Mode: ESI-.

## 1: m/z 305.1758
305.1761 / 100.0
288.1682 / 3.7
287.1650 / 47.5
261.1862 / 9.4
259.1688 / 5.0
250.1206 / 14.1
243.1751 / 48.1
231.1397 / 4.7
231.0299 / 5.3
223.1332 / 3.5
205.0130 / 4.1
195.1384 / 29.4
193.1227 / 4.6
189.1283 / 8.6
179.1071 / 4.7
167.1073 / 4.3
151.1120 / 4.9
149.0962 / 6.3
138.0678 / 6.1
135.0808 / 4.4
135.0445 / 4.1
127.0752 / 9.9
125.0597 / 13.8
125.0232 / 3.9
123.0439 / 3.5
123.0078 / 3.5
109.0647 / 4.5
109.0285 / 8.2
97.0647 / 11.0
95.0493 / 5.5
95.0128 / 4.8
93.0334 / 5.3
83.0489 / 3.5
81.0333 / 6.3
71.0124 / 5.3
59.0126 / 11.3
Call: Ion formula C18H25O4-; adduct and structure open. CE 27.5.
Fragment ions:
95.0128 = C5H3O2-
95.0493 = C6H7O-
109.0285 = C6H5O2- (loss of C12H20O2)
135.0445 = C8H7O2- (loss of C10H18O2)
135.0808 = C9H11O- (loss of C9H14O3)
138.0678 = C8H10O2-•
149.0962 = C10H13O- (loss of C8H12O3)
151.1120 = C10H15O- (loss of C8H10O3)
167.1073 = C10H15O2- (loss of C8H10O2)
179.1071 = C11H15O2- (loss of C7H10O2)
189.1283 = C13H17O- (loss of C5H8O3)
193.1227 = C12H17O2- (loss of C6H8O2)
195.1384 = C12H19O2- (loss of C6H6O2)
223.1332 = C13H19O3- (loss of C5H6O)
231.1397 = C15H19O2- (loss of C3H6O2)
243.1751 = C17H23O- (loss of CH2O3)
250.1206 = C14H18O4-•
261.1862 = C17H25O2- (loss of CO2)
287.1650 = C18H23O3- (loss of H2O)
305.1761 = C18H25O4- (precursor)

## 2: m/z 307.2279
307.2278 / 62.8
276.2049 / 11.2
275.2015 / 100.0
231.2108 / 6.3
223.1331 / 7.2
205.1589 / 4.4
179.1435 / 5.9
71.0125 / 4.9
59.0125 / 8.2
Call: Ion C19H31O3-, likely [M-H]- of C19H32O3; structure open. CE 27.5.
Fragment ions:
179.1435 = C12H19O- (loss of C7H12O2)
205.1589 = C14H21O- (loss of C5H10O2)
223.1331 = C13H19O3- (loss of C6H12)
231.2108 = C17H27- (loss of C2H4O3)
275.2015 = C18H27O2- (loss of CH4O)
307.2278 = C19H31O3- (precursor)
Possible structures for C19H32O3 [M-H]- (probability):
0.34 13-methoxyoctadeca-9,11,15-trienoic acid, CCC=CCC(C=CC=CCCCCCCCC(=O)O)OC
0.11 CCCCCC=CC(C=CCC=CCCCCC(=O)O)OC
0.06 9-methoxyoctadeca-10,12,15-trienoic acid, CCC=CCC=CC=CC(CCCCCCCC(=O)O)OC
0.49 none of these

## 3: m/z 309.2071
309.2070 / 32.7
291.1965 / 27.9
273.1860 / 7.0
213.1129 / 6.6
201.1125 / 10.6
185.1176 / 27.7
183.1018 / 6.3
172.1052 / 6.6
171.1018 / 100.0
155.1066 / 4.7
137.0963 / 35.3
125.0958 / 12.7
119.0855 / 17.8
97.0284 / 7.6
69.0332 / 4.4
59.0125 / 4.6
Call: Ion formula C18H29O4-; adduct and structure open. Likely class: Fatty Acyls. CE 27.5.
Fragment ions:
137.0963 = C9H13O- (loss of C9H16O3)
171.1018 = C9H15O3- (loss of C9H14O)
183.1018 = C10H15O3- (loss of C8H14O)
185.1176 = C10H17O3- (loss of C8H12O)
201.1125 = C10H17O4- (loss of C8H12)
213.1129 = C11H17O4- (loss of C7H12)
273.1860 = C18H25O2- (loss of 2 H2O)
291.1965 = C18H27O3- (loss of H2O)
309.2070 = C18H29O4- (precursor)

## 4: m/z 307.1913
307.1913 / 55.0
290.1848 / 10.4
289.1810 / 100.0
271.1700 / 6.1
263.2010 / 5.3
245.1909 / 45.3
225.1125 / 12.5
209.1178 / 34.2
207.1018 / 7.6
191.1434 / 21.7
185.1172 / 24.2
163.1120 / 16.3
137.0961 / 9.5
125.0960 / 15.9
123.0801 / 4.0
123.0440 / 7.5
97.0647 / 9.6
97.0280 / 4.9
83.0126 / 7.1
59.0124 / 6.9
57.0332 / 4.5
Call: Ion formula C18H27O4-; adduct and structure open. CE 27.5.
Fragment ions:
163.1120 = C11H15O- (loss of C7H12O3)
191.1434 = C13H19O- (loss of C5H8O3)
207.1018 = C12H15O3- (loss of C6H12O)
209.1178 = C12H17O3- (loss of C6H10O)
225.1125 = C12H17O4- (loss of C6H10)
245.1909 = C17H25O- (loss of CH2O3)
263.2010 = C17H27O2- (loss of CO2)
271.1700 = C18H23O2- (loss of 2 H2O)
289.1810 = C18H25O3- (loss of H2O)
307.1913 = C18H27O4- (precursor)

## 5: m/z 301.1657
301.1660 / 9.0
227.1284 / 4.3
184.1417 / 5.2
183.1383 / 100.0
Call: Ion C15H25O6-, likely [M-H]- of C15H26O6; structure open. CE 27.5.
Fragment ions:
183.1383 = C11H19O2- (loss of C4H6O4)
227.1284 = C12H19O4- (loss of C3H6O2)
301.1660 = C15H25O6- (precursor)

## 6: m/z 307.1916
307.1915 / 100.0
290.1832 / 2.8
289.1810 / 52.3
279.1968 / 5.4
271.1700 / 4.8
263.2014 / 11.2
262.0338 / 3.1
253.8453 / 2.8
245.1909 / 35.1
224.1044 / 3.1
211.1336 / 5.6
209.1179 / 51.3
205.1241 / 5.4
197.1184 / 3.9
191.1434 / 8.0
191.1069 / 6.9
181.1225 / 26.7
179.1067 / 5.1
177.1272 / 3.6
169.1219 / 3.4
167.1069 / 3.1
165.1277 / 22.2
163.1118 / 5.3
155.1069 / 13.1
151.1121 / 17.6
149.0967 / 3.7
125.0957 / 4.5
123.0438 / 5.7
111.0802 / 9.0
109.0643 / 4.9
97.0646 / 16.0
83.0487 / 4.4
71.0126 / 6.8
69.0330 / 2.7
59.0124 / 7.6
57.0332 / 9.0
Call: Ion formula C18H27O4-; adduct and structure open. CE 27.5.
Fragment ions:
149.0967 = C10H13O- (loss of C8H14O3)
151.1121 = C10H15O- (loss of C8H12O3)
155.1069 = C9H15O2- (loss of C9H12O2)
163.1118 = C11H15O- (loss of C7H12O3)
165.1277 = C11H17O- (loss of C7H10O3)
167.1069 = C10H15O2- (loss of C8H12O2)
181.1225 = C11H17O2- (loss of C7H10O2)
191.1069 = C12H15O2- (loss of C6H12O2)
191.1434 = C13H19O- (loss of C5H8O3)
197.1184 = C11H17O3- (loss of C7H10O)
205.1241 = C13H17O2- (loss of C5H10O2)
209.1179 = C12H17O3- (loss of C6H10O)
211.1336 = C12H19O3- (loss of C6H8O)
245.1909 = C17H25O- (loss of CH2O3)
263.2014 = C17H27O2- (loss of CO2)
271.1700 = C18H23O2- (loss of 2 H2O)
279.1968 = C17H27O3- (loss of CO)
289.1810 = C18H25O3- (loss of H2O)
307.1915 = C18H27O4- (precursor)

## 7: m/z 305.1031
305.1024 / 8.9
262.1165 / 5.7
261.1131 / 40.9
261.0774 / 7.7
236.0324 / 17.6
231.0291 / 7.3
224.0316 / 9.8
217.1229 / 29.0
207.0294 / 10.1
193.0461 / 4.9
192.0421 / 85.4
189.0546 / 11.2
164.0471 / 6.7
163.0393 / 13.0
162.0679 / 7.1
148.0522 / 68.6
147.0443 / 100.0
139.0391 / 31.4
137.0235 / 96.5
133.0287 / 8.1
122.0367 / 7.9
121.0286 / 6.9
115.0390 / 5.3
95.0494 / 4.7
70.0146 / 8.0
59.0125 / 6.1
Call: Ion C16H17O6-, likely [M-H]- of C16H18O6; structure open. CE 27.5.
Fragment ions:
95.0494 = C6H7O-
121.0286 = C7H5O2- (loss of C9H12O4)
133.0287 = C8H5O2- (loss of C8H12O4)
137.0235 = C7H5O3- (loss of C9H12O3)
139.0391 = C7H7O3- (loss of C9H10O3)
147.0443 = C9H7O2- (loss of C7H10O4)
148.0522 = C9H8O2-•
163.0393 = C9H7O3- (loss of C7H10O3)
192.0421 = C10H8O4-•
207.0294 = C10H7O5- (loss of C6H10O)
217.1229 = C14H17O2- (loss of C2O4)
231.0291 = C12H7O5- (loss of C4H10O)
236.0324 = C11H8O6-•
261.0774 = C14H13O5- (loss of C2H4O)
261.1131 = C15H17O4- (loss of CO2)
305.1024 = C16H17O6- (precursor)

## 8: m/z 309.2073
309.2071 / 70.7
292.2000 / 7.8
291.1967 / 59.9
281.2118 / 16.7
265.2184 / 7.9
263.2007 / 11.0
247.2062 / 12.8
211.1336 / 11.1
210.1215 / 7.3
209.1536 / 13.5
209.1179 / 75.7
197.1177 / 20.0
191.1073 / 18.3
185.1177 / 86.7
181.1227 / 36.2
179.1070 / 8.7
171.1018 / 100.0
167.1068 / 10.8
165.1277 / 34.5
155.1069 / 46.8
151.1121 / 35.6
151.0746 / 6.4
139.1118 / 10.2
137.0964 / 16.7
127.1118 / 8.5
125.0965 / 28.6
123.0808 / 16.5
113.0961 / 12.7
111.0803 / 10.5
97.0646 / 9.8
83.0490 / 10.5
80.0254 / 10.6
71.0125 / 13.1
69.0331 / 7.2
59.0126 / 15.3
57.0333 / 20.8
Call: Ion formula C18H29O4-; adduct and structure open. CE 27.5.
Fragment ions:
123.0808 = C8H11O- (loss of C10H18O3)
125.0965 = C8H13O- (loss of C10H16O3)
127.1118 = C8H15O- (loss of C10H14O3)
137.0964 = C9H13O- (loss of C9H16O3)
139.1118 = C9H15O- (loss of C9H14O3)
151.1121 = C10H15O- (loss of C8H14O3)
155.1069 = C9H15O2- (loss of C9H14O2)
165.1277 = C11H17O- (loss of C7H12O3)
167.1068 = C10H15O2- (loss of C8H14O2)
171.1018 = C9H15O3- (loss of C9H14O)
179.1070 = C11H15O2- (loss of C7H14O2)
181.1227 = C11H17O2- (loss of C7H12O2)
185.1177 = C10H17O3- (loss of C8H12O)
191.1073 = C12H15O2- (loss of C6H14O2)
197.1177 = C11H17O3- (loss of C7H12O)
209.1179 = C12H17O3- (loss of C6H12O)
209.1536 = C13H21O2- (loss of C5H8O2)
211.1336 = C12H19O3- (loss of C6H10O)
247.2062 = C17H27O- (loss of CH2O3)
263.2007 = C17H27O2- (loss of CH2O2)
281.2118 = C17H29O3- (loss of CO)
291.1967 = C18H27O3- (loss of H2O)
309.2071 = C18H29O4- (precursor)

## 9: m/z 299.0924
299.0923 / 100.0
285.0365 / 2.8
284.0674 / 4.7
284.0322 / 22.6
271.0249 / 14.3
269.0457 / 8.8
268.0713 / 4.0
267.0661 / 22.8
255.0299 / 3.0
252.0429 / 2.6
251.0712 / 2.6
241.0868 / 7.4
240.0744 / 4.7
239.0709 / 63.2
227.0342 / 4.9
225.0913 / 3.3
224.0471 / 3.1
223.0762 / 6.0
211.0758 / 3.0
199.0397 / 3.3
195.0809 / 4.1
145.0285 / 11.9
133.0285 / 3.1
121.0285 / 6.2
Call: Ion formula C17H15O5-; adduct and structure open. CE 27.5.
Fragment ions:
121.0285 = C7H5O2- (loss of C10H10O3)
133.0285 = C8H5O2- (loss of C9H10O3)
145.0285 = C9H5O2- (loss of C8H10O3)
195.0809 = C14H11O- (loss of C3H4O4)
199.0397 = C12H7O3- (loss of C5H8O2)
211.0758 = C14H11O2- (loss of C3H4O3)
223.0762 = C15H11O2- (loss of C2H4O3)
225.0913 = C15H13O2- (loss of C2H2O3)
227.0342 = C13H7O4- (loss of C4H8O)
239.0709 = C15H11O3- (loss of C2H4O2)
241.0868 = C15H13O3- (loss of C2H2O2)
251.0712 = C16H11O3- (loss of CH4O2)
267.0661 = C16H11O4- (loss of CH4O)
269.0457 = C15H9O5- (loss of C2H6)
299.0923 = C17H15O5- (precursor)

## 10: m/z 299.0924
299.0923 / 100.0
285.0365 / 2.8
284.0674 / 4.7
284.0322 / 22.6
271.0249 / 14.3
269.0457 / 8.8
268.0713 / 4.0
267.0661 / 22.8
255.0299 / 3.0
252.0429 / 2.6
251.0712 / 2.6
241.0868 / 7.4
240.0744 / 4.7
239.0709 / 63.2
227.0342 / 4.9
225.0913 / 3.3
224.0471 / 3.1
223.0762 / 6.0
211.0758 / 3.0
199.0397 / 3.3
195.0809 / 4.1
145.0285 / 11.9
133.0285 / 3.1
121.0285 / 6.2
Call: Ion formula C17H15O5-; adduct and structure open. CE 27.5.
Fragment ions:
121.0285 = C7H5O2- (loss of C10H10O3)
133.0285 = C8H5O2- (loss of C9H10O3)
145.0285 = C9H5O2- (loss of C8H10O3)
195.0809 = C14H11O- (loss of C3H4O4)
199.0397 = C12H7O3- (loss of C5H8O2)
211.0758 = C14H11O2- (loss of C3H4O3)
223.0762 = C15H11O2- (loss of C2H4O3)
225.0913 = C15H13O2- (loss of C2H2O3)
227.0342 = C13H7O4- (loss of C4H8O)
239.0709 = C15H11O3- (loss of C2H4O2)
241.0868 = C15H13O3- (loss of C2H2O2)
251.0712 = C16H11O3- (loss of CH4O2)
267.0661 = C16H11O4- (loss of CH4O)
269.0457 = C15H9O5- (loss of C2H6)
299.0923 = C17H15O5- (precursor)

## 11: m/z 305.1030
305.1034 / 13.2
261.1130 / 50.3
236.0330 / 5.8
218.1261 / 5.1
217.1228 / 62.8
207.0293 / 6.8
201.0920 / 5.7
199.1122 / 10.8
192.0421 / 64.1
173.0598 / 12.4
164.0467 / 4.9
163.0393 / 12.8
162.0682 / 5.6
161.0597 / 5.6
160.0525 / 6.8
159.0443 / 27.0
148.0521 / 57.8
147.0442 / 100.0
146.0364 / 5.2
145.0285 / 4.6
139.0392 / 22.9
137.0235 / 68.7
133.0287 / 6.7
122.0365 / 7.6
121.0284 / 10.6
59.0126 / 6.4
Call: Ion C16H17O6-, likely [M-H]- of C16H18O6; structure open. CE 27.5.
Fragment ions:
133.0287 = C8H5O2- (loss of C8H12O4)
137.0235 = C7H5O3- (loss of C9H12O3)
139.0392 = C7H7O3- (loss of C9H10O3)
145.0285 = C9H5O2- (loss of C7H12O4)
147.0442 = C9H7O2- (loss of C7H10O4)
148.0521 = C9H8O2-•
159.0443 = C10H7O2- (loss of C6H10O4)
163.0393 = C9H7O3- (loss of C7H10O3)
173.0598 = C11H9O2- (loss of C5H8O4)
192.0421 = C10H8O4-•
199.1122 = C14H15O- (loss of C2H2O5)
201.0920 = C13H13O2- (loss of C3H4O4)
207.0293 = C10H7O5- (loss of C6H10O)
217.1228 = C14H17O2- (loss of C2O4)
261.1130 = C15H17O4- (loss of CO2)
305.1034 = C16H17O6- (precursor)

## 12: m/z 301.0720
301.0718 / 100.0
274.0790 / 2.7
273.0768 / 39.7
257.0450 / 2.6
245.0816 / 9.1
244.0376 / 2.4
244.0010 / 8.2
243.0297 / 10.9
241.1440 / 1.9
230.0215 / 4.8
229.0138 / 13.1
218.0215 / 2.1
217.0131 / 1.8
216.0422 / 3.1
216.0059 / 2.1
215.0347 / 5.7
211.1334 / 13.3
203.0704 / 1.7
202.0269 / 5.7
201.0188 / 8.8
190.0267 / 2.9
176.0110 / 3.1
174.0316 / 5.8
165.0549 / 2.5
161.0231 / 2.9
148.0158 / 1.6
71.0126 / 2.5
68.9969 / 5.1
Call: Ion C16H13O6-, likely [M-H]- of C16H14O6; structure open. CE 27.5.
Fragment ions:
165.0549 = C9H9O3- (loss of C7H4O3)
174.0316 = C10H6O3-•
202.0269 = C11H6O4-•
203.0704 = C12H11O3- (loss of C4H2O3)
215.0347 = C12H7O4- (loss of C4H6O2)
243.0297 = C13H7O5- (loss of C3H6O)
245.0816 = C14H13O4- (loss of C2O2)
257.0450 = C14H9O5- (loss of C2H4O)
273.0768 = C15H13O5- (loss of CO)
301.0718 = C16H13O6- (precursor)

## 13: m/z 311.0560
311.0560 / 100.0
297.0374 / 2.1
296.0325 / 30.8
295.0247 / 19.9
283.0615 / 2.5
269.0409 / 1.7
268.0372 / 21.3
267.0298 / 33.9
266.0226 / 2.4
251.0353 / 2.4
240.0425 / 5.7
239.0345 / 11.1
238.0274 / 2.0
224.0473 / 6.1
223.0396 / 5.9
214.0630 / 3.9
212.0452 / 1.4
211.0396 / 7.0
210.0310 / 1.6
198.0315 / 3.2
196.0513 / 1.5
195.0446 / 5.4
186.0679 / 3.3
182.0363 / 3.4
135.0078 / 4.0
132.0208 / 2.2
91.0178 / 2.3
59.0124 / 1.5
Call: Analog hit: 3'-Methoxydaidzein | COc1cc(-c2coc3cc(O)ccc3c2=O)ccc1O | [M-H]- | delta +27.9949 | +CO. Ion C17H11O6-, neutral C17H12O6. The link is tentative. CE 27.5.
Fragment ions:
195.0446 = C13H7O2- (loss of C4H4O4)
211.0396 = C13H7O3- (loss of C4H4O3)
224.0473 = C14H8O3-•
240.0425 = C14H8O4-•
268.0372 = C15H8O5-•
283.0615 = C16H11O5- (loss of CO)
311.0560 = C17H11O6- (precursor)

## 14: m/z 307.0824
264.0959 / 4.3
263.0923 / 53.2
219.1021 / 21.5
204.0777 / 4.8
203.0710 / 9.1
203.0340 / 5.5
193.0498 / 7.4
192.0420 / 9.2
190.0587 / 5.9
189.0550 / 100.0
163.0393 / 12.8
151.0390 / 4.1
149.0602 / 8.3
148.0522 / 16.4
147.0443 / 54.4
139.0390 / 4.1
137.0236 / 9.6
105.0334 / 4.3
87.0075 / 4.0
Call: Ion C15H15O7-, likely [M-H]- of C15H16O7; structure open. CE 27.5.
Fragment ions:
137.0236 = C7H5O3- (loss of C8H10O4)
147.0443 = C9H7O2- (loss of C6H8O5)
148.0522 = C9H8O2-•
149.0602 = C9H9O2- (loss of C6H6O5)
163.0393 = C9H7O3- (loss of C6H8O4)
189.0550 = C11H9O3- (loss of C4H6O4)
193.0498 = C10H9O4- (loss of C5H6O3)
203.0340 = C11H7O4- (loss of C4H8O3)
203.0710 = C12H11O3- (loss of C3H4O4)
219.1021 = C13H15O3- (loss of C2O4)
263.0923 = C14H15O5- (loss of CO2)

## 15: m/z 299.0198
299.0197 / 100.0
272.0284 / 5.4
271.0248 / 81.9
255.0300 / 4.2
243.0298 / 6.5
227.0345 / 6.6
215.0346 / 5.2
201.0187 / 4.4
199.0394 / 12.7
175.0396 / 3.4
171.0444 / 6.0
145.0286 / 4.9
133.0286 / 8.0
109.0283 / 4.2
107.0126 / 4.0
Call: Ion C15H7O7-, likely [M-H]- of C15H8O7; structure open. CE 27.5.
Fragment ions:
199.0394 = C12H7O3- (loss of C3O4)
215.0346 = C12H7O4- (loss of C3O3)
227.0345 = C13H7O4- (loss of C2O3)
243.0298 = C13H7O5- (loss of C2O2)
299.0197 = C15H7O7- (precursor)
Possible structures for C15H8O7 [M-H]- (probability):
0.12 O=c1c2c(O)cc(O)cc2oc2oc3cc(O)c(O)cc3c12 (in silico)
0.05 Demethylwedelolactone, O=c1oc2cc(O)cc(O)c2c2oc3cc(O)c(O)cc3c12
0.04 Isodemethylwedelolactone, O=c1oc2c(O)cc(O)cc2c2oc3cc(O)c(O)cc3c12
0.79 none of these

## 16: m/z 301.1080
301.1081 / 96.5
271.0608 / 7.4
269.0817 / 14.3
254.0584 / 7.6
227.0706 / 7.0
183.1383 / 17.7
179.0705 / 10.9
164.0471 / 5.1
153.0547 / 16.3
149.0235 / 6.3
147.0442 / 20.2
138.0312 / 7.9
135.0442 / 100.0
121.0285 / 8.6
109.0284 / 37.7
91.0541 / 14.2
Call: Ion formula C17H17O5-; adduct and structure open. CE 27.5.
Fragment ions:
121.0285 = C7H5O2- (loss of C10H12O3)
135.0442 = C8H7O2- (loss of C9H10O3)
147.0442 = C9H7O2- (loss of C8H10O3)
149.0235 = C8H5O3- (loss of C9H12O2)
153.0547 = C8H9O3- (loss of C9H8O2)
179.0705 = C10H11O3- (loss of C7H6O2)
227.0706 = C14H11O3- (loss of C3H6O2)
269.0817 = C16H13O4- (loss of CH4O)
271.0608 = C15H11O5- (loss of C2H6)
301.1081 = C17H17O5- (precursor)

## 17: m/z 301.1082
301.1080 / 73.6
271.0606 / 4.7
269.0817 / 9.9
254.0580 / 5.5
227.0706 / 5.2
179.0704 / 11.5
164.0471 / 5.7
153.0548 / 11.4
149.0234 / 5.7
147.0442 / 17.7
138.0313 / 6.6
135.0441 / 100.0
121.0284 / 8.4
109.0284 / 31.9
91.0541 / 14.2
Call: Ion formula C17H17O5-; adduct and structure open. CE 27.5.
Fragment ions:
135.0441 = C8H7O2- (loss of C9H10O3)
147.0442 = C9H7O2- (loss of C8H10O3)
149.0234 = C8H5O3- (loss of C9H12O2)
153.0548 = C8H9O3- (loss of C9H8O2)
179.0704 = C10H11O3- (loss of C7H6O2)
227.0706 = C14H11O3- (loss of C3H6O2)
269.0817 = C16H13O4- (loss of CH4O)
271.0606 = C15H11O5- (loss of C2H6)
301.1080 = C17H17O5- (precursor)

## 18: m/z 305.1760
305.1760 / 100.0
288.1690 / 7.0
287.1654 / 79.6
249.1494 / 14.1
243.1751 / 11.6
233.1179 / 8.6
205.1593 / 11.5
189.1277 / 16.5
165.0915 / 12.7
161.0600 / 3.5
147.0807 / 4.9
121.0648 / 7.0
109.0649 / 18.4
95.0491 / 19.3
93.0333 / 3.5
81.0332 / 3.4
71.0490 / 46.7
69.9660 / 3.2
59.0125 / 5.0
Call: Ion formula C18H25O4-; adduct and structure open. CE 27.5.
Fragment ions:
109.0649 = C7H9O- (loss of C11H16O3)
147.0807 = C10H11O- (loss of C8H14O3)
161.0600 = C10H9O2- (loss of C8H16O2)
165.0915 = C10H13O2- (loss of C8H12O2)
189.1277 = C13H17O- (loss of C5H8O3)
205.1593 = C14H21O- (loss of C4H4O3)
233.1179 = C14H17O3- (loss of C4H8O)
243.1751 = C17H23O- (loss of CH2O3)
249.1494 = C15H21O3- (loss of C3H4O)
287.1654 = C18H23O3- (loss of H2O)
305.1760 = C18H25O4- (precursor)
